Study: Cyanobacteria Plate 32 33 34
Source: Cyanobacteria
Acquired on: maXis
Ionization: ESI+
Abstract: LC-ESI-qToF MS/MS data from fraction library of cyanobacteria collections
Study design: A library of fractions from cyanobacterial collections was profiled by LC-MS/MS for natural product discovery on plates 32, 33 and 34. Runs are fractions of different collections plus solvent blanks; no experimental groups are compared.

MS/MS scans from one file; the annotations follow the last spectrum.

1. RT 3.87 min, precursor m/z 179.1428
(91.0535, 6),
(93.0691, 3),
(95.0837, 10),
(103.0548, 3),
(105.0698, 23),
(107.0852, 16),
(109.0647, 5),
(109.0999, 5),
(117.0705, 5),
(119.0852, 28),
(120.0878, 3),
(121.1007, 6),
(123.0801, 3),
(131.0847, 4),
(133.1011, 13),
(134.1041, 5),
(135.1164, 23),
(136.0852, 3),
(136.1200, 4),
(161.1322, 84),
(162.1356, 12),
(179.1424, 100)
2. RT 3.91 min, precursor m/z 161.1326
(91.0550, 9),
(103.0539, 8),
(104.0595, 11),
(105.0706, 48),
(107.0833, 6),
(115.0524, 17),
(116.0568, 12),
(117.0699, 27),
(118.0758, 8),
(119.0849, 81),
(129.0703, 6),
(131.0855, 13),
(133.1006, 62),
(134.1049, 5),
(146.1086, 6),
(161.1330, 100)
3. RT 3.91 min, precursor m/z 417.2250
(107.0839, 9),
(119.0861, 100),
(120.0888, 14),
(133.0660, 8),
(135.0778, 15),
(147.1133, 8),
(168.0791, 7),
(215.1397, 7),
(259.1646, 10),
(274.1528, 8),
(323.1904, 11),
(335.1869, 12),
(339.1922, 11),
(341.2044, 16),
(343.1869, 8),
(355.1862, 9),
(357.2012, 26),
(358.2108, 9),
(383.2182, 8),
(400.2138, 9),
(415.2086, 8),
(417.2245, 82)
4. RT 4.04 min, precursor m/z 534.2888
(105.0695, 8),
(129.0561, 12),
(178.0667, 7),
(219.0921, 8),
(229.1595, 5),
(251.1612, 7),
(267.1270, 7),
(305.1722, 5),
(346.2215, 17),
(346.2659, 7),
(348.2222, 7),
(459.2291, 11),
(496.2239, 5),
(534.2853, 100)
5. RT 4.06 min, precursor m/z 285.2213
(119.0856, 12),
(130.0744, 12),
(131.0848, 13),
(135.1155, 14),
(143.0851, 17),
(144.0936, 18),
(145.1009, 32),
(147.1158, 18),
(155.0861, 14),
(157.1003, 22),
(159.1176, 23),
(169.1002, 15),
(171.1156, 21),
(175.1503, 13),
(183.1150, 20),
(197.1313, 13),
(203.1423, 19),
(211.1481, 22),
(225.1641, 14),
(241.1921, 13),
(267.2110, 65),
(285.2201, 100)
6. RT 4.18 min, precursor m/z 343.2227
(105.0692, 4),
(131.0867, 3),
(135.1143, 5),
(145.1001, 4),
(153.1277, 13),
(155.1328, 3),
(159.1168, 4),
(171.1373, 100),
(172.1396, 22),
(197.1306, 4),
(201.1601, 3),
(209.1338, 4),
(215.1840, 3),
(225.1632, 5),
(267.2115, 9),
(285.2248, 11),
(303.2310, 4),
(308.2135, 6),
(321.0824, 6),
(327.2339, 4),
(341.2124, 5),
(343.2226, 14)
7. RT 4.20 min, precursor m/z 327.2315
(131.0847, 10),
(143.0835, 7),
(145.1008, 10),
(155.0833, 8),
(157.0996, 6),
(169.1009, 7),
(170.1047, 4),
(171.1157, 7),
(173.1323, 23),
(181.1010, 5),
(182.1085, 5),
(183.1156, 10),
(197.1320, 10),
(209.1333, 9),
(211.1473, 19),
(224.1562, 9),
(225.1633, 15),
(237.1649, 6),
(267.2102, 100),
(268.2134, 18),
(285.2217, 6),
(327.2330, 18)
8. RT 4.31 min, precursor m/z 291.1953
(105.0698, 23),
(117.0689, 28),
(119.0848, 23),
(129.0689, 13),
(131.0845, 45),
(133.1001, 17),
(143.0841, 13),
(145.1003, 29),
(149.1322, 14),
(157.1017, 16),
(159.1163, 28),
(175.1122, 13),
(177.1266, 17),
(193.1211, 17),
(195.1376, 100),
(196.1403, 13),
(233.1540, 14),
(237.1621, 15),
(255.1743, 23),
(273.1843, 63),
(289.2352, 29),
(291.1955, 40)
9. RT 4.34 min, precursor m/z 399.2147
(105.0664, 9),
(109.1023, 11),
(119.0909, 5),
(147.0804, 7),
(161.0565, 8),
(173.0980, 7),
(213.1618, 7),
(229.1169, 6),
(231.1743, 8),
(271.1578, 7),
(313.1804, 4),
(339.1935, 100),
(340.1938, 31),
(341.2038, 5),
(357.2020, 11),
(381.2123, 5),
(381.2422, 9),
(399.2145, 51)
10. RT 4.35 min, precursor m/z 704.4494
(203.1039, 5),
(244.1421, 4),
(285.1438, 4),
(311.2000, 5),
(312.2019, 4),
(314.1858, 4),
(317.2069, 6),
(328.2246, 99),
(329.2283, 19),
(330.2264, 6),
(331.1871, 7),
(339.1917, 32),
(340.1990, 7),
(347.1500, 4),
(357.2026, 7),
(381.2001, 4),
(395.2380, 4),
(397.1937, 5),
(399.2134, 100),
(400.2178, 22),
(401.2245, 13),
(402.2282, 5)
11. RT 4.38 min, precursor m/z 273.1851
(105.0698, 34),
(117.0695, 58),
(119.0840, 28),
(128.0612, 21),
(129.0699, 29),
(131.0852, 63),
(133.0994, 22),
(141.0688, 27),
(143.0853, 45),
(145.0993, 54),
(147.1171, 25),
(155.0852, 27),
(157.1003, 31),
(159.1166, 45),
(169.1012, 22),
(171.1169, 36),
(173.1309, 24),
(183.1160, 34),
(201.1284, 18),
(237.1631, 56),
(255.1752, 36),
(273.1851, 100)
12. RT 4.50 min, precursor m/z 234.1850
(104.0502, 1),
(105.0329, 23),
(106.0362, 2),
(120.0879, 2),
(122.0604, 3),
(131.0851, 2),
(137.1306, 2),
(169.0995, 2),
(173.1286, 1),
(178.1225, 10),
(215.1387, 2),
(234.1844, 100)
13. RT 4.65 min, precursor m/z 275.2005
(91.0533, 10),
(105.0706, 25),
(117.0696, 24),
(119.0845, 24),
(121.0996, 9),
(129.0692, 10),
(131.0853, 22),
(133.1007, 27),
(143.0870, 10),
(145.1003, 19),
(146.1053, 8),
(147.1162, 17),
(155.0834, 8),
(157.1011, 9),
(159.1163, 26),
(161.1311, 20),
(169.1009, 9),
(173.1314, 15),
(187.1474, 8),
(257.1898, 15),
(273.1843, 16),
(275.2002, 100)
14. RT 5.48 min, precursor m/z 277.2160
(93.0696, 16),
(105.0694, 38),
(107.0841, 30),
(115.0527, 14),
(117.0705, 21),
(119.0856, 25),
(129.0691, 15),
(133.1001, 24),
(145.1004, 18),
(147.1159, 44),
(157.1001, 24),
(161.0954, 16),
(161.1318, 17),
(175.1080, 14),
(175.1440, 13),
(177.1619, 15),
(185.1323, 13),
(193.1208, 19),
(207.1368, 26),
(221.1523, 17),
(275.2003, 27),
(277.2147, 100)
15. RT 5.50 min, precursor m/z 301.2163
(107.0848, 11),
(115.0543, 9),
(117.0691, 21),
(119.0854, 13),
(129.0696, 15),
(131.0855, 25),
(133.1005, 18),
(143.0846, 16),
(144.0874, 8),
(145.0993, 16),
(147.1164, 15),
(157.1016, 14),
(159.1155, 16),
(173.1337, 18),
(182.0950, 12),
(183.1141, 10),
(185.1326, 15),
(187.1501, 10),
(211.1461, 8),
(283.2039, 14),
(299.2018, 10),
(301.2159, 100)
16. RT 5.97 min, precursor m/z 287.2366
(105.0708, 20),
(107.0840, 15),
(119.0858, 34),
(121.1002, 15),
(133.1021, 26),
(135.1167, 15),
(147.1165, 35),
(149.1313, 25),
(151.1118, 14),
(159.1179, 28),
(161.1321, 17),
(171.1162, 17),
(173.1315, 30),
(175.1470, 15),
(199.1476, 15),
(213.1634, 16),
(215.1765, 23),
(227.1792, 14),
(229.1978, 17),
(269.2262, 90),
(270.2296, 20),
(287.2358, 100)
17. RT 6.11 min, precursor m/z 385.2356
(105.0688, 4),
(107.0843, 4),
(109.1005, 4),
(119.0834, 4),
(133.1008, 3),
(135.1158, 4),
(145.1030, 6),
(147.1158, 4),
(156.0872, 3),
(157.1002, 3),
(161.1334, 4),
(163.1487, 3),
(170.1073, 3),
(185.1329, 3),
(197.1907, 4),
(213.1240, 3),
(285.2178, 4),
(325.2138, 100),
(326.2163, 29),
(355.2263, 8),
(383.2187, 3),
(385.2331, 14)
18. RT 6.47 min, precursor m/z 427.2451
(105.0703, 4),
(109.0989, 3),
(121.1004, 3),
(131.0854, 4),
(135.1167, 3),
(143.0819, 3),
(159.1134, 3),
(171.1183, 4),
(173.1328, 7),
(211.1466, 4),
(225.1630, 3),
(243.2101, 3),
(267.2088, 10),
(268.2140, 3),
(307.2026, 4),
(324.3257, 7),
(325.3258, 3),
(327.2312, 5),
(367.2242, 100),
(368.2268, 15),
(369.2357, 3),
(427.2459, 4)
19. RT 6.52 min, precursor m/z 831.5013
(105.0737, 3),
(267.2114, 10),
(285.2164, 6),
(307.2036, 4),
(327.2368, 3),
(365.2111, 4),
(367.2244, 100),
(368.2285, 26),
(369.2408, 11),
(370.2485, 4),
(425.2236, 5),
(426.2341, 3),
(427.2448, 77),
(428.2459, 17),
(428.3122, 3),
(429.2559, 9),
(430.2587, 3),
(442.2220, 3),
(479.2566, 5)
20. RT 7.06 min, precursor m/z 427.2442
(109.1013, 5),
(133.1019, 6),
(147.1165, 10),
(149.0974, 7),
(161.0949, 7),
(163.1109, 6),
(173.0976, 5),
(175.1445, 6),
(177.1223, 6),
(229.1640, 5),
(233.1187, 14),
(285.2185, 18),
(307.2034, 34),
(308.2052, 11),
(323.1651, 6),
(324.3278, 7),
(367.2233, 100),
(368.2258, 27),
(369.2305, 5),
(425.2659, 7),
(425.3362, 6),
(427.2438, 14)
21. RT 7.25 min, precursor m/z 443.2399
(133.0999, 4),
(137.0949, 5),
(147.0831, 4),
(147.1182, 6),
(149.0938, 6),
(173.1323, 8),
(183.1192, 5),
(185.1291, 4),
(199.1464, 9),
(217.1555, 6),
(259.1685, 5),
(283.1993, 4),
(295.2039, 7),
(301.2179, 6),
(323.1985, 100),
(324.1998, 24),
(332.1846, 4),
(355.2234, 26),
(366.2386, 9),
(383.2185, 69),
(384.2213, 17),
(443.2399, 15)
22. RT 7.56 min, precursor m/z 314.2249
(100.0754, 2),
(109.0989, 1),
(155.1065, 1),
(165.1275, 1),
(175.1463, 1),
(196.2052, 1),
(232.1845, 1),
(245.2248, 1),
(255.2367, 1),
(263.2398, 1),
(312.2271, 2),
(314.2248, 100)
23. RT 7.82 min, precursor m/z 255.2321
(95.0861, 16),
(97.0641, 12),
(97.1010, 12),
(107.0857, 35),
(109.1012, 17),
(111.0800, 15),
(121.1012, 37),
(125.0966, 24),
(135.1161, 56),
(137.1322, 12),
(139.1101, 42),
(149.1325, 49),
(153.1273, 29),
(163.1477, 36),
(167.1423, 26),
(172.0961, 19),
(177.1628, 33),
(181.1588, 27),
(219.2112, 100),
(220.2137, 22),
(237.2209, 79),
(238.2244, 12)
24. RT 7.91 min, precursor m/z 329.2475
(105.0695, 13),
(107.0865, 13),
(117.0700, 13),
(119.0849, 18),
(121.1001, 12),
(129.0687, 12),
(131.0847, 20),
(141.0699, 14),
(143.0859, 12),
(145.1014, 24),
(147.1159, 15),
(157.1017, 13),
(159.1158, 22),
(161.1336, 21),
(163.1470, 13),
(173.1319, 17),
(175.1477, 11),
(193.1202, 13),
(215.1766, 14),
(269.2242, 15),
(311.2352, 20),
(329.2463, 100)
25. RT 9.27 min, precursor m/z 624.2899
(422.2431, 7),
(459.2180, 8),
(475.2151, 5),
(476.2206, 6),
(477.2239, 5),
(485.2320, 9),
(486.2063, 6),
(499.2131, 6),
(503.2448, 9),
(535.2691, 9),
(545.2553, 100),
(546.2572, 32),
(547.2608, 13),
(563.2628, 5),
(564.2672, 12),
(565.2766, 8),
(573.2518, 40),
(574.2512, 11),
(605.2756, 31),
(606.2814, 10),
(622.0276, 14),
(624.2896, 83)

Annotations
1 (179.1428): The ion is C12H19O+. Estimated probability 1.00.
Peak formulas, by exact mass: 179.1424 = precursor | 161.1322 = C12H17+ (loss of H2O) | 135.1164 = C10H15+ (loss of C2H4O) | 133.1011 = C10H13+ (loss of C2H6O) | 131.0847 = C10H11+ (loss of C2H8O) | 123.0801 = C8H11O+ (loss of C4H8) | 121.1007 = C9H13+ (loss of C3H6O) | 119.0852 = C9H11+ (loss of C3H8O) | 117.0705 = C9H9+ (loss of C3H10O) | 109.0647 = C7H9O+ (loss of C5H10) | 107.0852 = C8H11+ (loss of C4H8O) | 105.0698 = C8H9+ (loss of C4H10O) | 91.0535 = C7H7+ (loss of C5H12O)
2 (161.1326): The ion is C12H17+.
Peak formulas, by exact mass: 161.1330 = precursor | 133.1006 = C10H13+ (loss of C2H4) | 131.0855 = C10H11+ (loss of C2H6) | 119.0849 = C9H11+ (loss of C3H6) | 117.0699 = C9H9+ (loss of C3H8) | 105.0706 = C8H9+ (loss of C4H8) | 103.0539 = C8H7+ (loss of C4H10) | 91.0550 = C7H7+ (loss of C5H10)
3 (417.2250): Likely formula C22H34O6 ([M+Na]+, ion C22H34NaO6+). Estimated probability 0.97.
Candidates for C22H34O6 [M+Na]+, with the chance of each: alcyonin, C=C1CC2OC(C3C(C(C)C)CC=C(C)C23)C(C)(O)C(OC(C)=O)CC1OO 7% | C=C1CC2OC3C4C(CC(C)C(OC(C)=O)C24)C(C)COC3(C)CCC1OO 4% | not listed 89%
Peak formulas, by exact mass: 417.2245 = precursor | 357.2012 = C20H30NaO4+ (loss of C2H4O2) | 355.1862 = C20H28NaO4+ (loss of C2H6O2) | 343.1869 = C19H28NaO4+ (loss of C3H6O2) | 339.1922 = C20H28NaO3+ (loss of C2H6O3) | 335.1869 = C19H27O5+ (loss of C3H7NaO) | 215.1397 = C13H20NaO+ | 135.0778 = C7H12NaO+ | 119.0861 = C9H11+
4 (534.2888): Not annotated.
5 (285.2213): The ion is C20H29O+. Estimated probability 1.00.
Peak formulas, by exact mass: 285.2201 = precursor | 267.2110 = C20H27+ (loss of H2O) | 225.1641 = C17H21+ (loss of C3H8O) | 211.1481 = C16H19+ (loss of C4H10O) | 203.1423 = C14H19O+ (loss of C6H10) | 197.1313 = C15H17+ (loss of C5H12O) | 171.1156 = C13H15+ | 169.1002 = C13H13+ | 159.1176 = C12H15+ | 157.1003 = C12H13+ | 155.0861 = C12H11+ | 147.1158 = C11H15+ | 145.1009 = C11H13+ | 144.0936 = C11H12+• | 143.0851 = C11H11+ | 131.0848 = C10H11+ | 119.0856 = C9H11+
6 (343.2227): No confident match or formula.
7 (327.2315): The ion is C22H31O2+. Estimated probability 1.00.
Peak formulas, by exact mass: 327.2330 = precursor | 285.2217 = C20H29O+ (loss of C2H2O) | 267.2102 = C20H27+ (loss of C2H4O2) | 237.1649 = C18H21+ (loss of C4H10O2) | 225.1633 = C17H21+ | 211.1473 = C16H19+ | 209.1333 = C16H17+ | 197.1320 = C15H17+ | 183.1156 = C14H15+ | 181.1010 = C14H13+ | 173.1323 = C13H17+ | 171.1157 = C13H15+ | 169.1009 = C13H13+ | 145.1008 = C11H13+ | 131.0847 = C10H11+
8 (291.1953): The ion is C18H27O3+.
Peak formulas, by exact mass: 291.1955 = precursor | 273.1843 = C18H25O2+ (loss of H2O) | 255.1743 = C18H23O+ (loss of 2 H2O) | 237.1621 = C18H21+ (loss of 3 H2O) | 233.1540 = C15H21O2+ (loss of C3H6O) | 195.1376 = C12H19O2+ (loss of C6H8O) | 193.1211 = C12H17O2+ (loss of C6H10O) | 177.1266 = C12H17O+ | 175.1122 = C12H15O+ | 159.1163 = C12H15+ | 157.1017 = C12H13+ | 149.1322 = C11H17+ | 145.1003 = C11H13+ | 133.1001 = C10H13+ | 131.0845 = C10H11+ | 129.0689 = C10H9+ | 119.0848 = C9H11+ | 117.0689 = C9H9+ | 105.0698 = C8H9+
9 (399.2147): The ion is C22H32NaO5+.
Peak formulas, by exact mass: 399.2145 = precursor | 357.2020 = C20H30NaO4+ (loss of C2H2O) | 339.1935 = C20H28NaO3+ (loss of C2H4O2) | 313.1804 = C20H25O3+ (loss of C2H7NaO2) | 231.1743 = C16H23O+ | 161.0565 = C8H10NaO2+ | 147.0804 = C10H11O+
10 (704.4494): Unknown.
11 (273.1851): The ion is C18H25O2+.
Peak formulas, by exact mass: 273.1851 = precursor | 255.1752 = C18H23O+ (loss of H2O) | 237.1631 = C18H21+ (loss of 2 H2O) | 201.1284 = C14H17O+ (loss of C4H8O) | 183.1160 = C14H15+ (loss of C4H10O2) | 171.1169 = C13H15+ | 169.1012 = C13H13+ | 159.1166 = C12H15+ | 157.1003 = C12H13+ | 155.0852 = C12H11+ | 147.1171 = C11H15+ | 143.0853 = C11H11+ | 141.0688 = C11H9+ | 131.0852 = C10H11+ | 129.0699 = C10H9+ | 128.0612 = C10H8+• | 117.0695 = C9H9+ | 105.0698 = C8H9+
12 (234.1850): Likely formula C15H23NO ([M+H]+, ion C15H24NO+). Likely class: Benzene and substituted derivatives.
Candidates for C15H23NO [M+H]+, with the chance of each: N,N-dibutylbenzamide, CCCCN(CCCC)C(=O)c1ccccc1 51% | not listed 49%
Peak formulas, by exact mass: 234.1844 = precursor | 178.1225 = C11H16NO+ (loss of C4H8) | 131.0851 = C10H11+ | 122.0604 = C7H8NO+ | 105.0329 = C7H5O+ | 104.0502 = C7H6N+
13 (275.2005): The ion is C18H27O2+. Estimated probability 1.00.
Peak formulas, by exact mass: 275.2002 = precursor | 257.1898 = C18H25O+ (loss of H2O) | 187.1474 = C14H19+ (loss of C4H8O2) | 173.1314 = C13H17+ | 159.1163 = C12H15+ | 157.1011 = C12H13+ | 147.1162 = C11H15+ | 145.1003 = C11H13+ | 133.1007 = C10H13+ | 131.0853 = C10H11+ | 129.0692 = C10H9+ | 119.0845 = C9H11+ | 117.0696 = C9H9+ | 105.0706 = C8H9+ | 91.0533 = C7H7+
14 (277.2160): The ion is C18H29O2+.
Peak formulas, by exact mass: 277.2147 = precursor | 221.1523 = C14H21O2+ (loss of C4H8) | 207.1368 = C13H19O2+ (loss of C5H10) | 161.1318 = C12H17+ | 161.0954 = C11H13O+ | 147.1159 = C11H15+ | 145.1004 = C11H13+ | 133.1001 = C10H13+ | 129.0691 = C10H9+ | 119.0856 = C9H11+ | 117.0705 = C9H9+ | 105.0694 = C8H9+ | 93.0696 = C7H9+
15 (301.2163): The ion is C20H29O2+.
Peak formulas, by exact mass: 301.2159 = precursor | 283.2039 = C20H27O+ (loss of H2O) | 185.1326 = C14H17+ | 157.1016 = C12H13+ | 147.1164 = C11H15+ | 143.0846 = C11H11+ | 133.1005 = C10H13+ | 131.0855 = C10H11+ | 129.0696 = C10H9+ | 119.0854 = C9H11+ | 117.0691 = C9H9+ | 115.0543 = C9H7+ | 107.0848 = C8H11+
16 (287.2366): The ion is C20H31O+. Estimated probability 1.00.
Peak formulas, by exact mass: 287.2358 = precursor | 269.2262 = C20H29+ (loss of H2O) | 227.1792 = C17H23+ (loss of C3H8O) | 213.1634 = C16H21+ (loss of C4H10O) | 199.1476 = C15H19+ (loss of C5H12O) | 175.1470 = C13H19+ | 173.1315 = C13H17+ | 171.1162 = C13H15+ | 161.1321 = C12H17+ | 151.1118 = C10H15O+ | 149.1313 = C11H17+ | 147.1165 = C11H15+ | 135.1167 = C10H15+ | 133.1021 = C10H13+ | 121.1002 = C9H13+ | 119.0858 = C9H11+ | 105.0708 = C8H9+
17 (385.2356): The ion is C22H34NaO4+.
Peak formulas, by exact mass: 385.2331 = precursor | 355.2263 = C21H32NaO3+ (loss of CH2O) | 325.2138 = C20H30NaO2+ (loss of C2H4O2) | 197.1907 = C13H25O+ | 161.1334 = C12H17+ | 147.1158 = C11H15+
18 (427.2451): Likely formula C24H36O5 ([M+Na]+, ion C24H36NaO5+).
Peak formulas, by exact mass: 427.2459 = precursor | 367.2242 = C22H32NaO3+ (loss of C2H4O2) | 307.2026 = C20H28NaO+ | 173.1328 = C13H17+
19 (831.5013): The ion is C48H72NaO10+.
Peak formulas, by exact mass: 479.2566 = C31H36NaO3+ | 267.2114 = C20H27+
20 (427.2442): Likely formula C24H36O5 ([M+Na]+, ion C24H36NaO5+).
Peak formulas, by exact mass: 427.2438 = precursor | 367.2233 = C22H32NaO3+ (loss of C2H4O2) | 285.2185 = C18H30NaO+ | 233.1187 = C14H17O3+ | 163.1109 = C11H15O+ | 161.0949 = C11H13O+ | 147.1165 = C11H15+ | 133.1019 = C10H13+ | 109.1013 = C8H13+
21 (443.2399): Likely formula C24H36O6 ([M+Na]+, ion C24H36NaO6+).
Peak formulas, by exact mass: 443.2399 = precursor | 383.2185 = C22H32NaO4+ (loss of C2H4O2) | 355.2234 = C21H32NaO3+ (loss of C3H4O3) | 301.2179 = C20H29O2+ | 217.1555 = C13H22NaO+ | 173.1323 = C13H17+ | 149.0938 = C8H14NaO+ | 137.0949 = C9H13O+
22 (314.2249): Unknown.
23 (255.2321): The ion is C16H31O2+. Estimated probability 1.00.
Peak formulas, by exact mass: 237.2209 = C16H29O+ (loss of H2O) | 219.2112 = C16H27+ (loss of 2 H2O) | 181.1588 = C12H21O+ (loss of C4H10O) | 177.1628 = C13H21+ (loss of C3H10O2) | 167.1423 = C11H19O+ (loss of C5H12O) | 153.1273 = C10H17O+ | 137.1322 = C10H17+ | 135.1161 = C10H15+ | 125.0966 = C8H13O+ | 121.1012 = C9H13+ | 111.0800 = C7H11O+ | 109.1012 = C8H13+ | 107.0857 = C8H11+ | 97.1010 = C7H13+ | 97.0641 = C6H9O+ | 95.0861 = C7H11+
24 (329.2475): The ion is C22H33O2+.
Peak formulas, by exact mass: 329.2463 = precursor | 311.2352 = C22H31O+ (loss of H2O) | 175.1477 = C13H19+ | 173.1319 = C13H17+ | 163.1470 = C12H19+ | 159.1158 = C12H15+ | 157.1017 = C12H13+ | 147.1159 = C11H15+ | 145.1014 = C11H13+ | 143.0859 = C11H11+ | 141.0699 = C11H9+ | 131.0847 = C10H11+ | 129.0687 = C10H9+ | 121.1001 = C9H13+ | 119.0849 = C9H11+ | 117.0700 = C9H9+ | 107.0865 = C8H11+ | 105.0695 = C8H9+
25 (624.2899): Best formula C32H36F3N7O3 as [M+H]+; not identified further.
Peak formulas, by exact mass: 624.2896 = precursor | 605.2756 = C32H34F3N7O2+• | 574.2512 = C31H31F3N7O+ (loss of CH6O2) | 573.2518 = C32H33F2N5O3+• | 564.2672 = C30H33F3N7O+ (loss of C2H4O2) | 535.2691 = C31H34F3N4O+ (loss of CH3N3O2) | 475.2151 = C27H28FN4O3+
